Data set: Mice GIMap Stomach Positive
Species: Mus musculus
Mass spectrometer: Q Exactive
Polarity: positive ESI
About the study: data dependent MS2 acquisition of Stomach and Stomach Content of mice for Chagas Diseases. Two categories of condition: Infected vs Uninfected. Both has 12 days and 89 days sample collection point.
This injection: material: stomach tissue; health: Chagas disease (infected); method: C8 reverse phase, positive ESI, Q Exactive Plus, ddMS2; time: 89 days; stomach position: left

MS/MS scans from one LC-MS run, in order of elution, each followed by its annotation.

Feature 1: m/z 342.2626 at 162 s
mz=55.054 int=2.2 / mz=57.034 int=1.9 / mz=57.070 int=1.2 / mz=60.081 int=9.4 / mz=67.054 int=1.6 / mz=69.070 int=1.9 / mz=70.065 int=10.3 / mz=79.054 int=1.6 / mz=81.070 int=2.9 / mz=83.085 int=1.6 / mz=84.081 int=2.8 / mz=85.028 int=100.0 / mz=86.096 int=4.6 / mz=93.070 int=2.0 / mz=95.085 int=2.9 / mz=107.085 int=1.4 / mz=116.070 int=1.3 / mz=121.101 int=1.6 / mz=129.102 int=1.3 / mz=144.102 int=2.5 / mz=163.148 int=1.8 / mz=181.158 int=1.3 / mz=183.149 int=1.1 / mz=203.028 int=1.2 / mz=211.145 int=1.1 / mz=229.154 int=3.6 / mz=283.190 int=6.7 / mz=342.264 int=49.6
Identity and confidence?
Level 3: CAR 12:1 | C19H35NO4 | [M+H]+.
Assigned peaks: 60.081 C3H10N+; 70.065 C4H8N+; 85.028 C4H5O2+; 86.096 C5H12N+; 283.190 C16H27O4+ loss of C3H9N; 342.264 C19H36NO4+ (precursor)

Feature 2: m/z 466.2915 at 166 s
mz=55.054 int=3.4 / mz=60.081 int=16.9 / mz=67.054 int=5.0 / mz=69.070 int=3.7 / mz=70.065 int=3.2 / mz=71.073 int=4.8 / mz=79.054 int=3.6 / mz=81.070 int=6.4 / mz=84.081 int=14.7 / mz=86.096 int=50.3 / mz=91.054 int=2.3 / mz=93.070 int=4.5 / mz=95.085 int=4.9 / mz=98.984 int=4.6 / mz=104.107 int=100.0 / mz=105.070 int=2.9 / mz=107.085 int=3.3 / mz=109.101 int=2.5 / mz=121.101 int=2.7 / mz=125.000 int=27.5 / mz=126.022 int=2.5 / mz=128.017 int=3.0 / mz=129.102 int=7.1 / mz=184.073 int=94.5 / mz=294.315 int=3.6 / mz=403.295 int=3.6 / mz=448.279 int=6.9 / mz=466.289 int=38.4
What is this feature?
[M+H]+ of LPC 14:1, C22H44NO7P (rule-based lipid annotation).
Assigned peaks: 60.081 C3H10N+; 67.054 C5H7+; 81.070 C6H9+; 84.081 C5H10N+; 86.096 C5H12N+; 93.070 C7H9+; 95.085 C7H11+; 98.984 H4O4P+; 104.107 C5H14NO+; 125.000 C2H6O4P+; 184.073 C5H15NO4P+; 466.289 C22H45NO7P+ (precursor)

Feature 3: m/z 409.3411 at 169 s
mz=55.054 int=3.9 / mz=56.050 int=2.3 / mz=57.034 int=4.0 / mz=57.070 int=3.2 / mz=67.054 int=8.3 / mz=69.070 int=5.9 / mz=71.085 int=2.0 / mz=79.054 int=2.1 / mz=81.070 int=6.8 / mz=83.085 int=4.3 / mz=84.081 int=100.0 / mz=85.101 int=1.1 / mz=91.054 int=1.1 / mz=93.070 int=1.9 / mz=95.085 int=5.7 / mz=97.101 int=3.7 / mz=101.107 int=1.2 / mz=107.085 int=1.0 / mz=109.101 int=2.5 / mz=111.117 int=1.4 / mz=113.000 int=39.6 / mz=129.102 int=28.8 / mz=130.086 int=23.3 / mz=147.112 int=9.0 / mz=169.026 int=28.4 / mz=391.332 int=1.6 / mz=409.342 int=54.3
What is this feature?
C24H44N2O3, seen as [M+H]+: FA 18:2 amide of lysine. Class: N-acyl amide.
Assigned peaks: 55.054 C4H7+; 56.050 C3H6N+; 67.054 C5H7+; 69.070 C5H9+; 79.054 C6H7+; 81.070 C6H9+; 83.085 C6H11+; 84.081 C5H10N+; 91.054 C7H7+; 93.070 C7H9+; 95.085 C7H11+; 97.101 C7H13+; 101.107 C5H13N2+; 107.085 C8H11+; 109.101 C8H13+; 129.102 C6H13N2O+; 130.086 C6H12NO2+; 147.112 C6H15N2O2+; 391.332 C24H43N2O2+ loss of H2O; 409.342 C24H45N2O3+ (precursor)

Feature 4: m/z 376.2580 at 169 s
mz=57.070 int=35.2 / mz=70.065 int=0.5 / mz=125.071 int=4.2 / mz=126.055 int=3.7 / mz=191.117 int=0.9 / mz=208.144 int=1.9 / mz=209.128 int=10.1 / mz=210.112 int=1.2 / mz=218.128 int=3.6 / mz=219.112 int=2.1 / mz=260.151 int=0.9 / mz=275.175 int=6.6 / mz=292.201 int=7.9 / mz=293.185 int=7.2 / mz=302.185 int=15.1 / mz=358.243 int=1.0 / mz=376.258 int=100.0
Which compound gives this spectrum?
Ion formula C21H34N3O3+; adduct and structure open. Likely class: Benzene and substituted derivatives. (p = 0.97).
Assigned peaks: 57.070 C4H9+; 125.071 C6H9N2O+; 126.055 C6H8NO2+; 208.144 C11H18N3O+ loss of C10H16O2; 209.128 C11H17N2O2+ loss of C10H17NO; 218.128 C12H16N3O+ loss of C9H18O2; 219.112 C12H15N2O2+ loss of C9H19NO; 275.175 C16H23N2O2+ loss of C5H11NO; 292.201 C16H26N3O2+ loss of C5H8O; 293.185 C16H25N2O3+ loss of C5H9N; 302.185 C17H24N3O2+ loss of C4H10O; 376.258 C21H34N3O3+ (precursor)

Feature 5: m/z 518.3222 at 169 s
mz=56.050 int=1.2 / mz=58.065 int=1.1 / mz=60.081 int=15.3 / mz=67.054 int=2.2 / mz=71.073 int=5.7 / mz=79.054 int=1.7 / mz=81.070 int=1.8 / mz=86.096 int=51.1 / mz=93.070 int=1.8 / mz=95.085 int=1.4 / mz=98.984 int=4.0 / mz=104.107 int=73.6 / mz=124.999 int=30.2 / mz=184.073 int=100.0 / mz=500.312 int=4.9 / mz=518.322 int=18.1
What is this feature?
Ion formula C24H50NNaO7P+; adduct and structure open. Likely class: Glycerophospholipids. This ion alone may not settle the call. (p = 0.97).
Assigned peaks: 60.081 C3H10N+; 86.096 C5H12N+; 104.107 C5H14NO+; 500.312 C24H48NNaO6P+ loss of H2O; 518.322 C24H50NNaO7P+ (precursor)

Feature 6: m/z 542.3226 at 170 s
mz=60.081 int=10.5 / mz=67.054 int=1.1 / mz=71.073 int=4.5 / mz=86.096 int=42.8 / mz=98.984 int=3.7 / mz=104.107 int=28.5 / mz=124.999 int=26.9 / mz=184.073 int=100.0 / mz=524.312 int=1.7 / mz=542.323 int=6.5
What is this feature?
LPC 20:5, C28H48NO7P, [M+H]+; lysophosphatidylcholine by its class-specific fragments.
Assigned peaks: 60.081 C3H10N+; 86.096 C5H12N+; 104.107 C5H14NO+; 124.999 C2H6O4P+; 184.073 C5H15NO4P+; 542.323 C28H49NO7P+ (precursor)

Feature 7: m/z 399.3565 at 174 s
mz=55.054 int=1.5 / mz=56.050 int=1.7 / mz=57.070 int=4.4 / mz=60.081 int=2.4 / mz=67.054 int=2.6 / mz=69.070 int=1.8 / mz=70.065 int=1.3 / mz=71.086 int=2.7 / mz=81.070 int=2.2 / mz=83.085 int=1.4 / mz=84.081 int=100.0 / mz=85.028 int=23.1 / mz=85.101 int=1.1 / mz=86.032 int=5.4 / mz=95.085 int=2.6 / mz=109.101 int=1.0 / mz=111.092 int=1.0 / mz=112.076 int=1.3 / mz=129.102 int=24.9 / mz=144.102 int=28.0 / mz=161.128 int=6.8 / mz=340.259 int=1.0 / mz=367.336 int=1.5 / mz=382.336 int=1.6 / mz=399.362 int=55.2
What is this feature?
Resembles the [M+H]+ spectrum of Lys-C16:0 (CCCCCCCCCCCCCCCC(=O)NC(CCCCN)C(=O)O, m/z 385.3425); the precursor differs by +CH2. Likely C23H46N2O3, observed as [M+H]+. Reads as one more CH2 (methylated form or homolog). The formula is firmer than the structure.
Assigned peaks: 56.050 C3H6N+; 57.070 C4H9+; 67.054 C5H7+; 69.070 C5H9+; 70.065 C4H8N+; 71.086 C5H11+; 81.070 C6H9+; 83.085 C6H11+; 84.081 C5H10N+; 85.101 C6H13+; 95.085 C7H11+; 109.101 C8H13+; 112.076 C6H10NO+; 129.102 C6H13N2O+; 144.102 C7H14NO2+; 161.128 C7H17N2O2+; 399.362 C23H47N2O3+ (precursor)

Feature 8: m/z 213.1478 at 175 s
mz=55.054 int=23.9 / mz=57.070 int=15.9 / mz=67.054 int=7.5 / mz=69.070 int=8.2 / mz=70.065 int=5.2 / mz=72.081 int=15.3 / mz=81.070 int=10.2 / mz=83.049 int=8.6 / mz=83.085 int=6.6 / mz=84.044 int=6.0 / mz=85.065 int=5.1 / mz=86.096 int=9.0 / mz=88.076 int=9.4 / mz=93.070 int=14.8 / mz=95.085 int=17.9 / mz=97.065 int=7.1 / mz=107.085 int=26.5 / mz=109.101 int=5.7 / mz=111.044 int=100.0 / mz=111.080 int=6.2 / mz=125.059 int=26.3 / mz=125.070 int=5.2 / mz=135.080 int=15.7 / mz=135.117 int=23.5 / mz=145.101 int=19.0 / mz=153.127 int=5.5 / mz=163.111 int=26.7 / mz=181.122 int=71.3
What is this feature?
Ion formula C12H21O3+; adduct and structure open. (p = 1.00).
Assigned peaks: 55.054 C4H7+ loss of C8H14O3; 57.070 C4H9+ loss of C8H12O3; 67.054 C5H7+ loss of C7H14O3; 69.070 C5H9+ loss of C7H12O3; 81.070 C6H9+ loss of C6H12O3; 83.049 C5H7O+ loss of C7H14O2; 83.085 C6H11+ loss of C6H10O3; 85.065 C5H9O+ loss of C7H12O2; 93.070 C7H9+ loss of C5H12O3; 95.085 C7H11+ loss of C5H10O3; 97.065 C6H9O+ loss of C6H12O2; 107.085 C8H11+ loss of C4H10O3; 109.101 C8H13+ loss of C4H8O3; 111.044 C6H7O2+ loss of C6H14O; 111.080 C7H11O+ loss of C5H10O2; 125.059 C7H9O2+ loss of C5H12O; 135.080 C9H11O+ loss of C3H10O2; 135.117 C10H15+ loss of C2H6O3; 145.101 C11H13+ loss of CH8O3; 153.127 C10H17O+ loss of C2H4O2; 163.111 C11H15O+ loss of CH6O2; 181.122 C11H17O2+ loss of CH4O

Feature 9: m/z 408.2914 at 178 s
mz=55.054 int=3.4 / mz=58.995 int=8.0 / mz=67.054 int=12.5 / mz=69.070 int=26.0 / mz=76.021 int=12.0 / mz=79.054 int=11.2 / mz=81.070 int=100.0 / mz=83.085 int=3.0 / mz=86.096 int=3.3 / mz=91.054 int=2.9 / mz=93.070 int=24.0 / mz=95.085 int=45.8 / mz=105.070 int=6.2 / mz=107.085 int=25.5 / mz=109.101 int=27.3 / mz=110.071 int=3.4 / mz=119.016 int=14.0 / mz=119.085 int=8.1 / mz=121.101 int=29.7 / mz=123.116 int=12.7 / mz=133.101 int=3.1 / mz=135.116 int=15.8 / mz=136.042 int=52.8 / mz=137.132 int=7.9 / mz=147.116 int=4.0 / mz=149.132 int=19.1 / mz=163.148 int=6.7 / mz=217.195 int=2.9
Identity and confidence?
Ion C24H42NO2S+, likely [M+H]+ of C24H41NO2S; structure open. Likely class: Prenol lipids. (p = 0.98).
Assigned peaks: 58.995 C2H3S+; 67.054 C5H7+; 69.070 C5H9+; 76.021 C2H6NS+; 79.054 C6H7+; 81.070 C6H9+; 93.070 C7H9+; 95.085 C7H11+; 105.070 C8H9+; 107.085 C8H11+; 109.101 C8H13+; 119.016 C4H7O2S+; 119.085 C9H11+; 121.101 C9H13+; 123.116 C9H15+; 135.116 C10H15+; 136.042 C4H10NO2S+; 137.132 C10H17+; 147.116 C11H15+; 149.132 C11H17+; 163.148 C12H19+
Chance of each structure for C24H41NO2S [M+H]+: COC(=O)C(N)CSCC=C(C)CCC=C(C)CCC=C(C)CCC=C(C)C: 0.37; COC(=O)C(CS)NCC=C(C)CCC=C(C)CCC=C(C)CCC=C(C)C: 0.04; COC(=O)C(N)CSC(C=C(C)CCC=C(C)C)CC=C(C)CCC=C(C)C: 0.03; not listed: 0.56

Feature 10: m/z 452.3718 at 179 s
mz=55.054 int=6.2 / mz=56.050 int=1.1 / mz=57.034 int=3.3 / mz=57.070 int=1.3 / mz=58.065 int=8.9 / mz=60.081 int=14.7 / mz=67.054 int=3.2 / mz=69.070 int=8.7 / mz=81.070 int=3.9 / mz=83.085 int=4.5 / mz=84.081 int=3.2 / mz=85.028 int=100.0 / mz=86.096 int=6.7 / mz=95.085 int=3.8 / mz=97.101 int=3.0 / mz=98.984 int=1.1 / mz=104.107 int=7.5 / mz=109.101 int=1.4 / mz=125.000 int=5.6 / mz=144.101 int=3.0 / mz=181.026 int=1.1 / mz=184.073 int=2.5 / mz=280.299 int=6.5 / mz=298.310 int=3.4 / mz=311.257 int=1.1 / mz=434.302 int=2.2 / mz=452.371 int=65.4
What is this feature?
Ion formula C27H50NO4+; adduct and structure open. Likely class: Fatty Acyls. (p = 1.00).
Assigned peaks: 55.054 C4H7+; 58.065 C3H8N+; 60.081 C3H10N+; 69.070 C5H9+; 83.085 C6H11+; 85.028 C4H5O2+; 86.096 C5H12N+; 104.107 C5H14NO+; 280.299 C19H38N+ loss of C8H12O4; 452.371 C27H50NO4+ (precursor)

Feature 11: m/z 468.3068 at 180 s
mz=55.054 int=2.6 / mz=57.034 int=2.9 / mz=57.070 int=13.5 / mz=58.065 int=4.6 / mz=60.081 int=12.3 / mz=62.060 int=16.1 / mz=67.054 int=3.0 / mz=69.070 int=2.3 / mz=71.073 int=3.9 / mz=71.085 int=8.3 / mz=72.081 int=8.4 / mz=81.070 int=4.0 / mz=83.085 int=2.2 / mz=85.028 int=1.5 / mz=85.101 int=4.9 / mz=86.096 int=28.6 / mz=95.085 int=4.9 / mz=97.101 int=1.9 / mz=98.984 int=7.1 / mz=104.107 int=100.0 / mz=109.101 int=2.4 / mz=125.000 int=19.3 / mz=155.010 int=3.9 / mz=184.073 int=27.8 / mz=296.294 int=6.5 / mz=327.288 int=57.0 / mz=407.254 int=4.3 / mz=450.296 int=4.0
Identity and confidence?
Ion formula C22H47NO7P+; adduct and structure open. Likely class: Glycerophospholipids. (p = 1.00).
Assigned peaks: 57.070 C4H9+; 58.065 C3H8N+; 60.081 C3H10N+; 62.060 C2H8NO+; 71.085 C5H11+; 72.081 C4H10N+; 85.101 C6H13+; 86.096 C5H12N+; 95.085 C7H11+; 98.984 H4O4P+; 104.107 C5H14NO+; 125.000 C2H6O4P+; 184.073 C5H15NO4P+; 296.294 C19H38NO+ loss of C3H9O6P; 327.288 C20H39O3+ loss of C2H8NO4P; 407.254 C20H40O6P+ loss of C2H7NO; 450.296 C22H45NO6P+ loss of H2O

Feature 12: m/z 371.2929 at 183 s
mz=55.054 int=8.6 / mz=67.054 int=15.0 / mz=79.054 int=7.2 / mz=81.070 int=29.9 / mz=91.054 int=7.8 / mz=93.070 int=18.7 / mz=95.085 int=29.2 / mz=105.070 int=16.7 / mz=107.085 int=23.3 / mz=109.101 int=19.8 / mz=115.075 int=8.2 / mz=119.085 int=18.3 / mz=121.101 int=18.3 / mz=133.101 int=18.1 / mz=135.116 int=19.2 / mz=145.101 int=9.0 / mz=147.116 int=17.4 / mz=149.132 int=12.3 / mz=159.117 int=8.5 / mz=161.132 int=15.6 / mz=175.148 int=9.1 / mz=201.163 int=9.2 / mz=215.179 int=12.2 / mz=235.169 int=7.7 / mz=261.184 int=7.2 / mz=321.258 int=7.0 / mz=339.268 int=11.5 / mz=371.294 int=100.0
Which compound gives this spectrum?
Ion formula C25H39O2+; adduct and structure open. Likely class: Steroids and steroid derivatives. (p = 1.00).
Assigned peaks: 55.054 C4H7+; 67.054 C5H7+; 79.054 C6H7+; 81.070 C6H9+; 91.054 C7H7+; 93.070 C7H9+; 95.085 C7H11+; 105.070 C8H9+; 107.085 C8H11+; 109.101 C8H13+; 115.075 C6H11O2+; 119.085 C9H11+; 121.101 C9H13+; 133.101 C10H13+; 135.116 C10H15+; 145.101 C11H13+; 147.116 C11H15+; 149.132 C11H17+; 159.117 C12H15+; 161.132 C12H17+; 175.148 C13H19+ loss of C12H20O2; 201.163 C15H21+ loss of C10H18O2; 215.179 C16H23+ loss of C9H16O2; 235.169 C15H23O2+ loss of C10H16; 261.184 C17H25O2+ loss of C8H14; 321.258 C24H33+ loss of CH6O2; 339.268 C24H35O+ loss of CH4O; 371.294 C25H39O2+ (precursor)

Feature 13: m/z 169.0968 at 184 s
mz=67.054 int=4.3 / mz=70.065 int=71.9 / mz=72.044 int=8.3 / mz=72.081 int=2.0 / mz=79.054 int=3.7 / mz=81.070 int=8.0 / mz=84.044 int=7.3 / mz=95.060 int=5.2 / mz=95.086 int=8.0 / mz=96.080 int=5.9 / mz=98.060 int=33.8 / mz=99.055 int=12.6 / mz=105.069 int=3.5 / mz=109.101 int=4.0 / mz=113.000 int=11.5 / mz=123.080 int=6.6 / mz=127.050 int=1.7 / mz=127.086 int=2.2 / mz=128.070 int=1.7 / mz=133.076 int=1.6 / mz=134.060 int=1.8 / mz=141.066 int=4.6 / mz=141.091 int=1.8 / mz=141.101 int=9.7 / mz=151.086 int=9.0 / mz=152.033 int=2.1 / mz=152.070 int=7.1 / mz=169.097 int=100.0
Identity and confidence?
Ion C8H13N2O2+, likely [M+H]+ of C8H12N2O2; structure open. (p = 0.73).
Assigned peaks: 67.054 C5H7+ loss of C3H6N2O2; 70.065 C4H8N+ loss of C4H5NO2; 72.044 C3H6NO+ loss of C5H7NO; 79.054 C6H7+ loss of C2H6N2O2; 81.070 C6H9+ loss of C2H4N2O2; 84.044 C4H6NO+ loss of C4H7NO; 95.060 C5H7N2+ loss of C3H6O2; 95.086 C7H11+ loss of CH2N2O2; 96.080 C6H10N+ loss of C2H3NO2; 98.060 C5H8NO+ loss of C3H5NO; 99.055 C4H7N2O+ loss of C4H6O; 141.066 C6H9N2O2+ loss of C2H4; 141.101 C7H13N2O+ loss of CO; 151.086 C8H11N2O+ loss of H2O; 152.070 C8H10NO2+ loss of NH3; 169.097 C8H13N2O2+ (precursor)
Chance of each structure for C8H12N2O2 [M+H]+: Cyclo(-Ala-Pro), CC1N=C(O)C2CCCN2C1=O: 0.37; 3-methyl-6-prop-2-enylpiperazine-2,5-dione, C=CCC1NC(=O)C(C)NC1=O: 0.03; not listed: 0.60

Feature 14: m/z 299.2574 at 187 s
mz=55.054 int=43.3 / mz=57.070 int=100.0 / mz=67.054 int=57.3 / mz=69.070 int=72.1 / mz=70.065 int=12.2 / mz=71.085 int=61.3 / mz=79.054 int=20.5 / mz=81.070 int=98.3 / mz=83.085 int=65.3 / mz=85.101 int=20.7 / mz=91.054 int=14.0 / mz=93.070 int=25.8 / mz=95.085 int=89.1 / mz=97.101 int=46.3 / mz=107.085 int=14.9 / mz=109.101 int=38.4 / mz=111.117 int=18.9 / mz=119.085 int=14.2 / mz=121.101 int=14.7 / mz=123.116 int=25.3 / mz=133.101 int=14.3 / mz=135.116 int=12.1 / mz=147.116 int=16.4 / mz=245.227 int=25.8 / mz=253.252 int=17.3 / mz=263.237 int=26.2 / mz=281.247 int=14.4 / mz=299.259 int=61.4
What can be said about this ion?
9,10-Dihydroxystearic acid, C18H36O4, [M+H-H2O]+, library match (level 2). SMILES CCCCCCCCC(O)C(O)CCCCCCCC(=O)O Lipid shorthand: FA 18:0;O2. Chain, branch and double-bond positions are not determined. Compound class: Fatty Acyls.
Assigned peaks: 55.054 C4H7+; 57.070 C4H9+; 67.054 C5H7+; 69.070 C5H9+; 71.085 C5H11+; 81.070 C6H9+; 83.085 C6H11+; 85.101 C6H13+; 95.085 C7H11+; 97.101 C7H13+; 109.101 C8H13+ loss of C10H22O3; 111.117 C8H15+ loss of C10H20O3; 123.116 C9H15+ loss of C9H20O3; 133.101 C10H13+ loss of C8H22O3; 147.116 C11H15+ loss of C7H20O3; 253.252 C17H33O+ loss of CH2O2; 263.237 C18H31O+ loss of 2 H2O; 299.259 C18H35O3+ (precursor)

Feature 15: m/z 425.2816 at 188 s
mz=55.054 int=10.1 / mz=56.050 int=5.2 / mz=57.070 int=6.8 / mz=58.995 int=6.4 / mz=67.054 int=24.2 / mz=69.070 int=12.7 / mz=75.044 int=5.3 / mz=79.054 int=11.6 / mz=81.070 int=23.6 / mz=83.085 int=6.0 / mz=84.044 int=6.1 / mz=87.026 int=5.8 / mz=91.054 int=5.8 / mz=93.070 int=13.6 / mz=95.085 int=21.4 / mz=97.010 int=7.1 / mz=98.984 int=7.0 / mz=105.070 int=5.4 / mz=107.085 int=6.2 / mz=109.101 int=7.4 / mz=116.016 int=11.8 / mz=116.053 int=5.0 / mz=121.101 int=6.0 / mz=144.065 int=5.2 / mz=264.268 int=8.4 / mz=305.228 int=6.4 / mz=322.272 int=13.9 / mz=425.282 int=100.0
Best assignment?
Level 4: C23H40N2O3S | [M+H]+.
Assigned peaks: 55.054 C4H7+; 56.050 C3H6N+; 57.070 C4H9+; 58.995 C2H3S+; 67.054 C5H7+; 69.070 C5H9+; 75.044 C3H7O2+; 79.054 C6H7+; 81.070 C6H9+; 83.085 C6H11+; 84.044 C4H6NO+; 87.026 C4H7S+; 91.054 C7H7+; 93.070 C7H9+; 95.085 C7H11+; 97.010 C5H5S+; 105.070 C8H9+; 107.085 C8H11+; 109.101 C8H13+; 116.016 C4H6NOS+; 116.053 C5H10NS+; 121.101 C9H13+; 144.065 C6H10NO3+; 264.268 C18H34N+ loss of C5H7NO3S; 305.228 C20H33S+ loss of C3H8N2O3; 425.282 C23H41N2O3S+ (precursor)

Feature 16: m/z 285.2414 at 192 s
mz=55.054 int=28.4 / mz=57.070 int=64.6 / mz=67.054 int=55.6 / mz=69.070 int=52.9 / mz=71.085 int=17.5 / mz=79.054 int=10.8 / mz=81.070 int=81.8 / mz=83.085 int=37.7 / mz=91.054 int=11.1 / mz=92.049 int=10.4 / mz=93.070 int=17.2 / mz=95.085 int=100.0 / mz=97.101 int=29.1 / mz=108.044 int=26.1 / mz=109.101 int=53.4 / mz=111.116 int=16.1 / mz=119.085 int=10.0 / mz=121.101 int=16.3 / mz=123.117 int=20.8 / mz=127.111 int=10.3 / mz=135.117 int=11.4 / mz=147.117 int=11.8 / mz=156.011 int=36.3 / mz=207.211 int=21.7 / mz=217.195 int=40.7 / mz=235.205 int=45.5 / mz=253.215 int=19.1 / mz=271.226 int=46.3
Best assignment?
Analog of Nephrosteranic acid (CCCCCCCCCCCC1OC(=O)C(C)C1C(=O)O); mass difference -13.9793, +H2 -O. Formula C17H32O3, [M+H]+. The scaffold is a hypothesis.
Assigned peaks: 55.054 C4H7+; 57.070 C4H9+; 67.054 C5H7+; 69.070 C5H9+; 71.085 C5H11+; 79.054 C6H7+; 81.070 C6H9+; 83.085 C6H11+; 91.054 C7H7+ loss of C10H26O3; 93.070 C7H9+ loss of C10H24O3; 95.085 C7H11+ loss of C10H22O3; 97.101 C7H13+ loss of C10H20O3; 109.101 C8H13+ loss of C9H20O3; 119.085 C9H11+ loss of C8H22O3; 121.101 C9H13+ loss of C8H20O3; 123.117 C9H15+ loss of C8H18O3; 135.117 C10H15+ loss of C7H18O3; 147.117 C11H15+ loss of C6H18O3; 207.211 C15H27+ loss of C2H6O3; 217.195 C16H25+ loss of CH8O3; 235.205 C16H27O+ loss of CH6O2

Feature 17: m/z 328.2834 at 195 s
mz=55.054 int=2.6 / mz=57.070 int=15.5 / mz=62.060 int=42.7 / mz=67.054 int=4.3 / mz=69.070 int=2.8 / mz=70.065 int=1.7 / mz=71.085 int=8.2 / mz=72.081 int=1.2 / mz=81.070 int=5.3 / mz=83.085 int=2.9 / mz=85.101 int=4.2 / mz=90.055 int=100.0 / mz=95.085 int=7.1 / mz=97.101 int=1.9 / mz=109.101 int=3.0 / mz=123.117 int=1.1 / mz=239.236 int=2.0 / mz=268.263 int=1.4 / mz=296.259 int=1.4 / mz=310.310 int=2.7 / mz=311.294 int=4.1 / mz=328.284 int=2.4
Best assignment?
Ion C19H38NO3+, likely [M+H]+ of C19H37NO3; structure open. Likely class: Carboxylic acids and derivatives. (p = 0.97).
Assigned peaks: 57.070 C4H9+; 62.060 C2H8NO+; 67.054 C5H7+; 71.085 C5H11+; 81.070 C6H9+; 85.101 C6H13+; 90.055 C3H8NO2+; 95.085 C7H11+; 328.284 C19H38NO3+ (precursor)
Chance of each structure for C19H37NO3 [M+H]+: Ala-C16:0, CCCCCCCCCCCCCCCC(=O)NC(C)C(=O)O: 0.27; C16:0-NAGME, CCCCCCCCCCCCCCCC(=O)NCC(=O)OC: 0.05; not listed: 0.68

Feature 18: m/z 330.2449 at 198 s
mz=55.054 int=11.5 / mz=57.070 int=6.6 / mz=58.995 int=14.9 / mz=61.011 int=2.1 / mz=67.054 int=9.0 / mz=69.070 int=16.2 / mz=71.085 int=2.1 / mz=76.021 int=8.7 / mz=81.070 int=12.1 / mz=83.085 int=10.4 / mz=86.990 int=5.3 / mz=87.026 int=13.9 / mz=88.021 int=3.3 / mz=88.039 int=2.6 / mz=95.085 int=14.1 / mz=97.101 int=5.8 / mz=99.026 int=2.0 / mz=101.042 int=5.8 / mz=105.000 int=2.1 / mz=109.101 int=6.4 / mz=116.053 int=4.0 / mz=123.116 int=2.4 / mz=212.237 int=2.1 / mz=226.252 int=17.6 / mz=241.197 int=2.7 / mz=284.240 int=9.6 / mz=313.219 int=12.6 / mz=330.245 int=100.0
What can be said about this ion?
Ion C18H36NO2S+, likely [M+H]+ of C18H35NO2S; structure open. Likely class: Carboxylic acids and derivatives. (p = 0.97).
Assigned peaks: 55.054 C4H7+; 57.070 C4H9+; 58.995 C2H3S+; 61.011 C2H5S+; 67.054 C5H7+; 69.070 C5H9+; 71.085 C5H11+; 76.021 C2H6NS+; 81.070 C6H9+; 83.085 C6H11+; 86.990 C3H3OS+; 87.026 C4H7S+; 88.021 C3H6NS+; 88.039 C3H6NO2+; 95.085 C7H11+; 97.101 C7H13+; 99.026 C5H7S+; 101.042 C5H9S+; 105.000 C3H5O2S+; 109.101 C8H13+; 116.053 C5H10NS+; 123.116 C9H15+; 212.237 C14H30N+ loss of C4H6O2S; 226.252 C15H32N+ loss of C3H4O2S; 241.197 C15H29S+ loss of C3H7NO2; 284.240 C17H34NS+ loss of CH2O2; 313.219 C18H33O2S+ loss of NH3; 330.245 C18H36NO2S+ (precursor)
Chance of each structure for C18H35NO2S [M+H]+: CCCCCCCCCCCCCCC1NC(C(=O)O)CS1 (in silico): 0.21; not listed: 0.79

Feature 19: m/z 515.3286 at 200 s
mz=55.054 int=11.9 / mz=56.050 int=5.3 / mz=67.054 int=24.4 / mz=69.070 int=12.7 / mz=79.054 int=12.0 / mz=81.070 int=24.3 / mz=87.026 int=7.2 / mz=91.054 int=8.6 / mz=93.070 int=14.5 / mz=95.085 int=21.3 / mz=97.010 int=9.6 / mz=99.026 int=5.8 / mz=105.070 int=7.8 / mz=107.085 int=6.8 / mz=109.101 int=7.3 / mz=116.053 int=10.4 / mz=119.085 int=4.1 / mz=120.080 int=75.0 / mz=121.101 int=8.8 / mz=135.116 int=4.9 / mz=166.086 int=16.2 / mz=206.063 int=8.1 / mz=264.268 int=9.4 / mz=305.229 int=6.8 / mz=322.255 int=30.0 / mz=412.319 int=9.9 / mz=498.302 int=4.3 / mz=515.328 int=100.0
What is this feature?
Tentative composition C30H47N2O3S+. (p = 0.79).
Assigned peaks: 55.054 C4H7+; 56.050 C3H6N+; 67.054 C5H7+; 69.070 C5H9+; 79.054 C6H7+; 81.070 C6H9+; 87.026 C4H7S+; 91.054 C7H7+; 93.070 C7H9+; 95.085 C7H11+; 97.010 C5H5S+; 99.026 C5H7S+; 105.070 C8H9+; 107.085 C8H11+; 109.101 C8H13+; 116.053 C5H10NS+; 119.085 C9H11+; 120.080 C8H10N+; 121.101 C9H13+; 135.116 C10H15+; 166.086 C9H12NO2+; 206.063 C11H12NOS+; 264.268 C18H34N+; 305.229 C20H33S+; 322.255 C20H36NS+ loss of C10H11NO3; 412.319 C27H42NO2+ loss of C3H5NOS; 498.302 C30H44NO3S+ loss of NH3; 515.328 C30H47N2O3S+ (precursor)

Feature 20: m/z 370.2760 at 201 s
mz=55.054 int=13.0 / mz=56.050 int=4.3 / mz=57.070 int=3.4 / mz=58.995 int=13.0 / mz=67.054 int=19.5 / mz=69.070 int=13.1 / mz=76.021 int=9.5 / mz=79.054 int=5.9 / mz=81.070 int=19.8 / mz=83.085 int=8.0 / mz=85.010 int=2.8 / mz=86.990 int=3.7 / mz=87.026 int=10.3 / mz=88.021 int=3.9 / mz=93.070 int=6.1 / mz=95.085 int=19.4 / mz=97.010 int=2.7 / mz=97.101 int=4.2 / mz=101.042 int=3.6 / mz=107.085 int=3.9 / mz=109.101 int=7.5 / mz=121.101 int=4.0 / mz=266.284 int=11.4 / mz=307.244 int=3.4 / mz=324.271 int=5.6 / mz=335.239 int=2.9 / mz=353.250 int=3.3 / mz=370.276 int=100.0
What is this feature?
Tentative composition C21H40NO2S+. (p = 0.66).
Assigned peaks: 55.054 C4H7+; 56.050 C3H6N+; 57.070 C4H9+; 58.995 C2H3S+; 67.054 C5H7+; 69.070 C5H9+; 76.021 C2H6NS+; 79.054 C6H7+; 81.070 C6H9+; 83.085 C6H11+; 85.010 C4H5S+; 86.990 C3H3OS+; 87.026 C4H7S+; 88.021 C3H6NS+; 93.070 C7H9+; 95.085 C7H11+; 97.010 C5H5S+; 97.101 C7H13+; 101.042 C5H9S+; 107.085 C8H11+; 109.101 C8H13+; 121.101 C9H13+; 266.284 C18H36N+ loss of C3H4O2S; 307.244 C20H35S+ loss of CH5NO2; 324.271 C20H38NS+ loss of CH2O2; 335.239 C21H35OS+ loss of H2O + NH3; 353.250 C21H37O2S+ loss of NH3; 370.276 C21H40NO2S+ (precursor)
Chance of each structure for C21H39NO2S [M+H]+: CCCCCCCCC=CCCCCCCCC1NC(C(=O)O)CS1 (in silico): 0.16; not listed: 0.84

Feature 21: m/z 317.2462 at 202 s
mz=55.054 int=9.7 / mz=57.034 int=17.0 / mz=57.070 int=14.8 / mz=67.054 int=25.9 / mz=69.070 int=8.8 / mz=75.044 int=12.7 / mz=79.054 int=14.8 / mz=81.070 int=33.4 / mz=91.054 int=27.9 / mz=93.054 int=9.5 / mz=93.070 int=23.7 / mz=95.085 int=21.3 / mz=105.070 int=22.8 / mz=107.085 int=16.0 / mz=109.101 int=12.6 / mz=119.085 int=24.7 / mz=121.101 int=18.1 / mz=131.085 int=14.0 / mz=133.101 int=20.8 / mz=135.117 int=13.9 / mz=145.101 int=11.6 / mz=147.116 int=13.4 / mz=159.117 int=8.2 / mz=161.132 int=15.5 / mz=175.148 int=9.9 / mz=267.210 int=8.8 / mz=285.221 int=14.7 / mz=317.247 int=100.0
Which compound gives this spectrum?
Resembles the [M+H-H2O]+ spectrum of FA 20:4;O (m/z 303.2319); the precursor differs by +CH2. That gives C21H33O2+. Probably one more CH2 (methylated form or homolog); the site is not known. The link is tentative.
Assigned peaks: 55.054 C4H7+; 57.070 C4H9+; 67.054 C5H7+; 69.070 C5H9+; 79.054 C6H7+; 81.070 C6H9+; 91.054 C7H7+; 93.070 C7H9+; 95.085 C7H11+; 105.070 C8H9+; 107.085 C8H11+; 109.101 C8H13+; 119.085 C9H11+ loss of C12H22O2; 121.101 C9H13+ loss of C12H20O2; 131.085 C10H11+ loss of C11H22O2; 133.101 C10H13+ loss of C11H20O2; 135.117 C10H15+ loss of C11H18O2; 145.101 C11H13+ loss of C10H20O2; 147.116 C11H15+ loss of C10H18O2; 159.117 C12H15+ loss of C9H18O2; 161.132 C12H17+ loss of C9H16O2; 175.148 C13H19+ loss of C8H14O2; 285.221 C20H29O+ loss of CH4O; 317.247 C21H33O2+ (precursor)

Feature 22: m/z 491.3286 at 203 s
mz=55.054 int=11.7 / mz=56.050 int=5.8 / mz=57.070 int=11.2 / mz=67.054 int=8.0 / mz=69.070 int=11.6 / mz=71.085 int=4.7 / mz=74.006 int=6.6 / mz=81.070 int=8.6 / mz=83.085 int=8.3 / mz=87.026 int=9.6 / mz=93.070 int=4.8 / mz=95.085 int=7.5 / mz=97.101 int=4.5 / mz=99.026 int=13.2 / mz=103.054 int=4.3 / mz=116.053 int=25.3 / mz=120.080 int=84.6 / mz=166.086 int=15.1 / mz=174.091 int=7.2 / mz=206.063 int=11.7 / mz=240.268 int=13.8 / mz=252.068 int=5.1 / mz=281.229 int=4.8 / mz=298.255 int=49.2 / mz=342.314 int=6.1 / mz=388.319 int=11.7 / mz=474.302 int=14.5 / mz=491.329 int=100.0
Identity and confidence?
Ion C28H47N2O3S+, likely [M+H]+ of C28H46N2O3S; structure open. Likely class: Carboxylic acids and derivatives. (p = 0.92).
Assigned peaks: 55.054 C4H7+; 56.050 C3H6N+; 57.070 C4H9+; 67.054 C5H7+; 69.070 C5H9+; 71.085 C5H11+; 74.006 C2H4NS+; 81.070 C6H9+; 83.085 C6H11+; 87.026 C4H7S+; 93.070 C7H9+; 95.085 C7H11+; 97.101 C7H13+; 99.026 C5H7S+; 103.054 C8H7+; 116.053 C5H10NS+; 120.080 C8H10N+; 166.086 C9H12NO2+; 174.091 C11H12NO+; 206.063 C11H12NOS+; 240.268 C16H34N+; 252.068 C12H14NO3S+; 281.229 C18H33S+; 298.255 C18H36NS+ loss of C10H11NO3; 342.314 C24H40N+ loss of C4H7NO3S; 388.319 C25H42NO2+ loss of C3H5NOS; 474.302 C28H44NO3S+ loss of NH3; 491.329 C28H47N2O3S+ (precursor)
Chance of each structure for C28H46N2O3S [M+H]+: CCCCCCCCCCCCCCCC1NC(C(=O)NC(Cc2ccccc2)C(=O)O)CS1 (in silico): 0.17; not listed: 0.83
